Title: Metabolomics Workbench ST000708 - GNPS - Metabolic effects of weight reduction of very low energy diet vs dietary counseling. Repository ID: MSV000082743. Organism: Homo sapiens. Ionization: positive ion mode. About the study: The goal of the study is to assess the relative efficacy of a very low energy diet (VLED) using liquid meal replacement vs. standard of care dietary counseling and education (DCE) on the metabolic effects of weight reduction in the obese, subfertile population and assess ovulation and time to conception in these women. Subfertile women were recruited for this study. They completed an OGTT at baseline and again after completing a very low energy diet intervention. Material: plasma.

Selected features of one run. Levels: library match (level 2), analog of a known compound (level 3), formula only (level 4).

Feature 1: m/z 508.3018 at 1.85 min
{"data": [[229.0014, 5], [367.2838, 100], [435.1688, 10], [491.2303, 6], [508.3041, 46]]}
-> Ion formula C24H47NO8P+; adduct and structure open. Class: Glycerophospholipids. Estimated probability 0.97.
Peak formulas, by exact mass: 508.3041: C24H47NO8P+ (precursor) | 367.2838: C22H39O4+

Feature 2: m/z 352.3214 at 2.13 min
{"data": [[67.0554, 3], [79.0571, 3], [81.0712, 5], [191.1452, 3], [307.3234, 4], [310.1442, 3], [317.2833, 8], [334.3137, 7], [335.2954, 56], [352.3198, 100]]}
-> Ion formula C22H42NO2+; adduct and structure open. Estimated probability 0.98.
Peak formulas, by exact mass: 352.3198: C22H42NO2+ (precursor) | 335.2954: C22H39O2+ | 317.2833: C22H37O+

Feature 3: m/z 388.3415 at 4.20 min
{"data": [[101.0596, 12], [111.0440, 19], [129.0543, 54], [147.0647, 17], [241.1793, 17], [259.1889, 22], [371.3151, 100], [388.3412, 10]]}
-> Ion formula C22H46NO4+; adduct and structure open. Class: Fatty Acyls. Estimated probability 1.00.
Peak formulas, by exact mass: 388.3412: C22H46NO4+ (precursor) | 371.3151: C22H43O4+ | 259.1889: C14H27O4+ | 147.0647: C6H11O4+ | 129.0543: C6H9O3+ | 111.0440: C6H7O2+ | 101.0596: C5H9O2+

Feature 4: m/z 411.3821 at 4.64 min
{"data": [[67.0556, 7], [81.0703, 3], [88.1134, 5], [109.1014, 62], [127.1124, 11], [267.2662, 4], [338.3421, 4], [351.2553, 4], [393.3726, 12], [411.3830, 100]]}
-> Ion formula C26H51O3+; adduct and structure open. Class: Fatty Acyls. Estimated probability 1.00.
Peak formulas, by exact mass: 411.3830: C26H51O3+ (precursor) | 393.3726: C26H49O2+ | 127.1124: C8H15O+ | 109.1014: C8H13+ | 81.0703: C6H9+

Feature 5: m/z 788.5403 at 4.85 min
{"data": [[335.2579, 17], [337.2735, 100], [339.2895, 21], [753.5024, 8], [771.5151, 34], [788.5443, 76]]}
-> Likely formula C42H75O10P ([M+NH4]+, ion C42H79NO10P+). Class: Glycerophospholipids. Estimated probability 0.97.
Peak formulas, by exact mass: 788.5443: C42H79NO10P+ (precursor) | 771.5151: C42H76O10P+ | 753.5024: C42H74O9P+ | 339.2895: C21H39O3+ | 337.2735: C21H37O3+ | 335.2579: C21H35O3+

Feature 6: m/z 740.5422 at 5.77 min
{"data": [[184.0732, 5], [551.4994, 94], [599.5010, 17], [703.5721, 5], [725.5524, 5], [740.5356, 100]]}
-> phosphatidylglycerol (or its isomer BMP); PG 32:0; C38H75O10P; [M+NH4]+.
Peak formulas, by exact mass: 740.5356: C38H79NO10P+ (precursor) | 551.4994: C35H67O4+

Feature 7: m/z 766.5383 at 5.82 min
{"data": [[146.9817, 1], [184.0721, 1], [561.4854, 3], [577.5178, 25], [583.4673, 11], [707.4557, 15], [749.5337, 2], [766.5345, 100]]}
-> Likely formula C41H78NO8P ([M+Na]+, ion C41H78NNaO8P+). Class: Glycerophospholipids. Estimated probability 0.94.
Peak formulas, by exact mass: 766.5345: C41H78NNaO8P+ (precursor) | 146.9817: C2H5NaO4P+

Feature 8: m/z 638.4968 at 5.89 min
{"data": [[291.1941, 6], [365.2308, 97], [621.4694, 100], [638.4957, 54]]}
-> C37H68NO7+ fits the precursor and fragments; [M+NH4]+ of C37H64O7. Structure not assigned.
Peak formulas, by exact mass: 638.4957: C37H68NO7+ (precursor) | 621.4694: C37H65O7+ | 365.2308: C21H33O5+ | 291.1941: C18H27O3+

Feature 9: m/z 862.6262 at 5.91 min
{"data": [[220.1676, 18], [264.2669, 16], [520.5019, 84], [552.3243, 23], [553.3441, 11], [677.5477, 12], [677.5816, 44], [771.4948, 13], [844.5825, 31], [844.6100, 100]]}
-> Likely formula C46H87NO13 ([M+H]+, ion C46H88NO13+). Class: Sphingolipids. Estimated probability 1.00.
Peak formulas, by exact mass: 844.6100: C46H86NO12+ | 264.2669: C18H34N+

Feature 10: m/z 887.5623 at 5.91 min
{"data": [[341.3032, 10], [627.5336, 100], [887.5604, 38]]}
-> Likely formula C47H83O13P ([M+H]+, ion C47H84O13P+). Class: Glycerophospholipids. Estimated probability 1.00.
Peak formulas, by exact mass: 887.5604: C47H84O13P+ (precursor) | 627.5336: C41H71O4+ | 341.3032: C21H41O3+

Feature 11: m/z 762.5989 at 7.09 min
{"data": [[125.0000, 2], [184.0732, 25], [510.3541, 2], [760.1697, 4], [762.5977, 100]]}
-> Lipid: PC 34:0 (C42H84NO8P, [M+H]+).
Peak formulas, by exact mass: 762.5977: C42H85NO8P+ (precursor) | 510.3541: C25H53NO7P+ | 184.0732: C5H15NO4P+ | 125.0000: C2H6O4P+

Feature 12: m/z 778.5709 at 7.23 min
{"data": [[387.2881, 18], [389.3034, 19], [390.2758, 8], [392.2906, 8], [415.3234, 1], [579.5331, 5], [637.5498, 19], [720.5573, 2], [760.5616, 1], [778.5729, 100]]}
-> Likely formula C45H80NO7P ([M+H]+, ion C45H81NO7P+). Class: Glycerophospholipids. Estimated probability 0.99.
Peak formulas, by exact mass: 778.5729: C45H81NO7P+ (precursor) | 760.5616: C45H79NO6P+ | 579.5331: C37H71O4+ | 392.2906: C20H43NO4P+ | 390.2758: C20H41NO4P+ | 389.3034: C25H41O3+ | 387.2881: C25H39O3+

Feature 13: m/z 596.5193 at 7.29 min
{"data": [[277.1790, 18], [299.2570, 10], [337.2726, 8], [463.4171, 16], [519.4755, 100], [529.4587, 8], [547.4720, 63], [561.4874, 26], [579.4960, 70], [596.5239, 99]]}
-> Likely formula C36H66O5 ([M+NH4]+, ion C36H70NO5+). Class: Glycerolipids. Estimated probability 0.98.
Peak formulas, by exact mass: 596.5239: C36H70NO5+ (precursor) | 579.4960: C36H67O5+ | 561.4874: C36H65O4+ | 547.4720: C35H63O4+ | 529.4587: C35H61O3+ | 519.4755: C34H63O3+ | 337.2726: C21H37O3+ | 299.2570: C18H35O3+ | 277.1790: C17H25O3+

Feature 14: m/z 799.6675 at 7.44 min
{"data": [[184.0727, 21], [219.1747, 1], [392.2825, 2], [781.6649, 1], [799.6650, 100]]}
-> sphingomyelin; SM 41:2;O2; C46H91N2O6P; [M+H]+.
Peak formulas, by exact mass: 799.6650: C46H92N2O6P+ (precursor) | 219.1747: C15H23O+ | 184.0727: C5H15NO4P+

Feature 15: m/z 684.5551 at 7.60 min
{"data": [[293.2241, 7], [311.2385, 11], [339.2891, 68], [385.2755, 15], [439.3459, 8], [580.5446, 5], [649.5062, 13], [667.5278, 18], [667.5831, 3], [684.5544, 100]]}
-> Likely formula C43H70O5 ([M+NH4]+, ion C43H74NO5+). Class: Glycerolipids. Estimated probability 0.95.
Peak formulas, by exact mass: 684.5544: C43H74NO5+ (precursor) | 667.5278: C43H71O5+ | 580.5446: C40H70NO+ | 439.3459: C29H45NO2+• | 385.2755: C25H37O3+ | 339.2891: C21H39O3+ | 311.2385: C22H31O+

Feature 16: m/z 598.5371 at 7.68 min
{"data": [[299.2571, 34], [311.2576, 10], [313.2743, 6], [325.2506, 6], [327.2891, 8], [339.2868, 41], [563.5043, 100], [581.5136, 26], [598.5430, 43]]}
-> DG 15:0_18:1, C36H68O5, [M+NH4]+; diacylglycerol by its class-specific fragments.
Peak formulas, by exact mass: 598.5430: C36H72NO5+ (precursor) | 581.5136: C36H69O5+ | 563.5043: C36H67O4+ | 327.2891: C20H39O3+ | 325.2506: C23H33O+ | 313.2743: C19H37O3+ | 311.2576: C19H35O3+ | 299.2571: C18H35O3+

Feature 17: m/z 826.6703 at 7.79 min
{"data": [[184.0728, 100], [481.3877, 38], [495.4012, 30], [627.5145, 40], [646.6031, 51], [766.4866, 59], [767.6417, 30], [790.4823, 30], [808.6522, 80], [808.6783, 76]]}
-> [M+H]+ of PC O-40:3, C48H92NO7P (rule-based lipid annotation).
Peak formulas, by exact mass: 808.6522: C48H91NO6P+ | 627.5145: C37H72O5P+ | 184.0728: C5H15NO4P+

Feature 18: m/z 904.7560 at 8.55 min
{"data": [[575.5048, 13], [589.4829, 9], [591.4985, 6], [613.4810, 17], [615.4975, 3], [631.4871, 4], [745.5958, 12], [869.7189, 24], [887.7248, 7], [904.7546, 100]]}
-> Likely formula C55H98O8 ([M+NH4]+, ion C55H102NO8+). Class: Glycerolipids. Estimated probability 0.93.
Peak formulas, by exact mass: 904.7546: C55H102NO8+ (precursor) | 869.7189: C55H97O7+ | 745.5958: C46H81O7+ | 615.4975: C39H67O5+ | 591.4985: C37H67O5+ | 589.4829: C37H65O5+ | 575.5048: C37H67O4+

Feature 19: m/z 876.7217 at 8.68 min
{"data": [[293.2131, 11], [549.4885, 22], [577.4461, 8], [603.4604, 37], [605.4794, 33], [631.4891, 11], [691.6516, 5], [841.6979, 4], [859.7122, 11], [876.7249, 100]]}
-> Ion formula C53H98NO8+; adduct and structure open. Class: Glycerolipids. Estimated probability 0.99.
Peak formulas, by exact mass: 876.7249: C53H98NO8+ (precursor) | 631.4891: C39H67O6+ | 605.4794: C37H65O6+ | 603.4604: C37H63O6+ | 577.4461: C35H61O6+ | 549.4885: C35H65O4+ | 293.2131: C21H27N+•

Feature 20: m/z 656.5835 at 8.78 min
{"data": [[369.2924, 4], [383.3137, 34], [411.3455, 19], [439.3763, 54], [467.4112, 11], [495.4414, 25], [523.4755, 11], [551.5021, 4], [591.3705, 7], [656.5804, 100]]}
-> Ion formula C39H78NO6+; adduct and structure open. Class: Glycerolipids. Estimated probability 1.00.
Peak formulas, by exact mass: 656.5804: C39H78NO6+ (precursor) | 551.5021: C35H67O4+ | 523.4755: C36H61NO+• | 495.4414: C31H59O4+ | 467.4112: C29H55O4+ | 439.3763: C27H51O4+ | 411.3455: C25H47O4+ | 383.3137: C23H43O4+

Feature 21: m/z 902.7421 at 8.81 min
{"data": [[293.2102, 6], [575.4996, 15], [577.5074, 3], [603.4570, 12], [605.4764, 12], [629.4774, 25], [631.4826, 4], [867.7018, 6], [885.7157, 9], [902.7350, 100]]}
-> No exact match. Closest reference: TG 50:4;O2 ([M+NH4]+ 876.7287), shifted by +26.0157 (+C2H2). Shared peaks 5, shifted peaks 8. Likely C55H96O8, observed as [M+NH4]+. Probably C2H2 more (two carbons and a double bond); the site is not known. The scaffold is a hypothesis.
Peak formulas, by exact mass: 902.7350: C55H100NO8+ (precursor) | 629.4774: C39H65O6+ | 605.4764: C37H65O6+ | 575.4996: C37H67O4+ | 293.2102: C18H29O3+

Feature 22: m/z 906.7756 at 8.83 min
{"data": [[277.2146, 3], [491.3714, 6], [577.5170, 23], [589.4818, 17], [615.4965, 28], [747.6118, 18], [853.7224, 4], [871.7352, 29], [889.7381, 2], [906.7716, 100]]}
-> Ion formula probably C55H104NO8+.
Peak formulas, by exact mass: 906.7716: C55H104NO8+ (precursor) | 871.7352: C55H99O7+ | 853.7224: C55H97O6+ | 747.6118: C46H83O7+ | 589.4818: C37H65O5+ | 577.5170: C37H69O4+ | 491.3714: C30H51O5+ | 277.2146: C18H29O2+

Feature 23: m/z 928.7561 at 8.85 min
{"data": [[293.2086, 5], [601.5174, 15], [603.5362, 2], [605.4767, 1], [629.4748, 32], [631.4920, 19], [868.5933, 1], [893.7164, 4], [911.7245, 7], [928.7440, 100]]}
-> Ion formula C55H103NNaO8+; adduct and structure open. This ion alone may not settle the call. Estimated probability 0.97.
Peak formulas, by exact mass: 911.7245: C55H100NaO8+ | 629.4748: C37H66NaO6+ | 603.5362: C39H71O4+ | 293.2086: C16H30NaO3+

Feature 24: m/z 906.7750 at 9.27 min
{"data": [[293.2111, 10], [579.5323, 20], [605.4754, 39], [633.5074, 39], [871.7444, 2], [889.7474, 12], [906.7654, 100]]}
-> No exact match. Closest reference: TG 50:4;O2 ([M+NH4]+ 876.7287), shifted by +30.0470 (+C2H6). 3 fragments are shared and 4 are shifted. Likely C55H100O8, observed as [M+NH4]+. The formula is firmer than the structure.
Peak formulas, by exact mass: 906.7654: C55H104NO8+ (precursor) | 889.7474: C55H101O8+ | 633.5074: C39H69O6+ | 605.4754: C37H65O6+ | 579.5323: C37H71O4+ | 293.2111: C18H29O3+

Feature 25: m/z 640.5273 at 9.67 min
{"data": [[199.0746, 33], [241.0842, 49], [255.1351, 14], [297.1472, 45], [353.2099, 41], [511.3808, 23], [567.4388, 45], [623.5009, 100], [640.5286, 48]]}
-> Likely formula C41H66O4 ([M+NH4]+, ion C41H70NO4+). Estimated probability 0.96.
Peak formulas, by exact mass: 640.5286: C41H70NO4+ (precursor) | 623.5009: C41H67O4+ | 567.4388: C37H59O4+ | 511.3808: C33H51O4+ | 297.1472: C19H21O3+ | 241.0842: C15H13O3+ | 199.0746: C13H11O2+

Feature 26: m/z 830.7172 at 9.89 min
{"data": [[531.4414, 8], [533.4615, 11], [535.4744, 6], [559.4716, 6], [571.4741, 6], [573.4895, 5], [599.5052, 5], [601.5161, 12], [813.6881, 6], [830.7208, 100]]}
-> Ion formula C52H96NO6+; adduct and structure open. Class: Glycerolipids. Estimated probability 0.98.
Peak formulas, by exact mass: 830.7208: C52H96NO6+ (precursor) | 601.5161: C39H69O4+ | 599.5052: C39H67O4+ | 573.4895: C37H65O4+ | 571.4741: C37H63O4+ | 559.4716: C36H63O4+ | 535.4744: C34H63O4+ | 531.4414: C34H59O4+

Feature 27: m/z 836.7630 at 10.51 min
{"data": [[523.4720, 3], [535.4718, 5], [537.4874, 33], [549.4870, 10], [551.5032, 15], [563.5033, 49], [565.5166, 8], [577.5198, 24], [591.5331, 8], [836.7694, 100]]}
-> Likely formula C52H98O6 ([M+NH4]+, ion C52H102NO6+). Class: Glycerolipids. Estimated probability 1.00.
Peak formulas, by exact mass: 836.7694: C52H102NO6+ (precursor) | 591.5331: C38H71O4+ | 577.5198: C37H69O4+ | 565.5166: C36H69O4+ | 563.5033: C36H67O4+ | 551.5032: C35H67O4+ | 549.4870: C35H65O4+ | 537.4874: C34H65O4+ | 535.4718: C34H63O4+ | 523.4720: C33H63O4+

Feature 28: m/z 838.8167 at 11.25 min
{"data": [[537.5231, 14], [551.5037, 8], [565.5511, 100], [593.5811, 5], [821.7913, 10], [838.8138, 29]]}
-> TG O-50:0, C53H104O5, [M+NH4]+ (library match). Compound class: ether triacylglycerol.
Peak formulas, by exact mass: 838.8138: C53H108NO5+ (precursor) | 537.5231: C35H69O3+

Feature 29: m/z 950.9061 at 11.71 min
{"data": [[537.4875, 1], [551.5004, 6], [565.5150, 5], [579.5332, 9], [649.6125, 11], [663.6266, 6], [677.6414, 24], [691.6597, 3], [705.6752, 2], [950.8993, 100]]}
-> triacylglycerol; TG 57:0; C60H116O6; [M+NH4]+.
Peak formulas, by exact mass: 950.8993: C60H120NO6+ (precursor) | 705.6752: C46H89O4+ | 691.6597: C45H87O4+ | 677.6414: C44H85O4+ | 663.6266: C43H83O4+ | 649.6125: C42H81O4+ | 579.5332: C37H71O4+ | 565.5150: C36H69O4+ | 551.5004: C35H67O4+ | 537.4875: C34H65O4+

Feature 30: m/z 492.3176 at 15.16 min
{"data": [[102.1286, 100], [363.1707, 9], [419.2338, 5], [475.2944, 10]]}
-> Best formula C26H48NO4P as [M+Na]+; not identified further.
Peak formulas, by exact mass: 475.2944: C26H45NaO4P+ | 419.2338: C22H37NaO4P+ | 363.1707: C18H29NaO4P+ | 102.1286: C6H16N+
